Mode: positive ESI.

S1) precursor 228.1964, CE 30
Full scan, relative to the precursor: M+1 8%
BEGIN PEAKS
95.0856 <10000> (C7H11+);
175.1487 <6504> (C13H19+ (loss of 2 H2O + NH3));
109.1014 <5977> (C8H13+);
81.0699 <4785> (C6H9+);
83.0857 <4197> (C6H11+);
193.1590 <4072> (C13H21O+ (loss of H2O + NH3));
97.1014 <3047> (C7H13+);
69.0699 <2314> (C5H9+);
228.1955 <2137> (C13H26NO2+ precursor);
141.0005 <2048>
END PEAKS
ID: Ion formula C13H26NO2+; adduct and structure open. Class: Fatty Acyls. (p = 1.00). Eluted at 1.0 min.

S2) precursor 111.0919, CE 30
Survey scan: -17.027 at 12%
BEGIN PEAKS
111.0919 <10000> (C6H11N2+ precursor);
70.0653 <2307> (C4H8N+ (loss of C2H3N));
107.9126 <201>;
51.9232 <187>;
109.1141 <183>
END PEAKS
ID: Ion formula C6H11N2+; adduct and structure open. (p = 0.99). Eluted at 0.9 min.

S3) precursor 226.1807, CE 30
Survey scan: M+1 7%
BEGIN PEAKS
173.1326 <10000> (C13H17+ (loss of 2 H2O + NH3));
226.1802 <9581> (C13H24NO2+ precursor);
81.0700 <8585> (C6H9+);
95.0858 <7877> (C7H11+);
107.0855 <5495> (C8H11+);
163.1482 <3939> (C12H19+ (loss of CH5NO2));
209.1541 <3625> (C13H21O2+ (loss of NH3));
131.0855 <3282> (C10H11+ (loss of C3H13NO2));
67.0543 <3135> (C5H7+);
121.1012 <3097> (C9H13+)
END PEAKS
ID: Ion formula C13H24NO2+; adduct and structure open. (p = 1.00). Eluted at 1.0 min.

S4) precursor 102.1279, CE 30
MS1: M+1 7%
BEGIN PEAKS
102.1279 <10000> (C6H16N+ precursor);
60.0811 <3616> (C3H10N+ (loss of C3H6));
74.0967 <1185> (C4H12N+ (loss of C2H4));
58.0654 <529> (C3H8N+ (loss of C3H8));
72.0809 <175> (C4H10N+ (loss of C2H6));
74.0602 <148>
END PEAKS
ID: Ion formula C6H16N+; adduct and structure open. Class: Organonitrogen compounds. (p = 1.00). Eluted at 1.0 min.

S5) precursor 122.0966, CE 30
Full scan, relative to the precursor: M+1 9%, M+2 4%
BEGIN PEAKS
122.0966 <10000> (C8H12N+ precursor);
79.0544 <142> (C6H7+ (loss of C2H5N));
81.0700 <71> (C6H9+ (loss of C2H3N));
107.0733 <64> (C7H9N+•)
END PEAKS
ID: Ion formula C8H12N+; adduct and structure open. (p = 1.00). Eluted at 1.0 min.

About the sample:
Source: Homo sapiens
Mass spectrometer: Thermo Q Exactive Plus Orbitrap
Run details: material: jejunum lumen supernatant; method: HILIC, positive mode; time: time point 15; factor: Time point 15
Title: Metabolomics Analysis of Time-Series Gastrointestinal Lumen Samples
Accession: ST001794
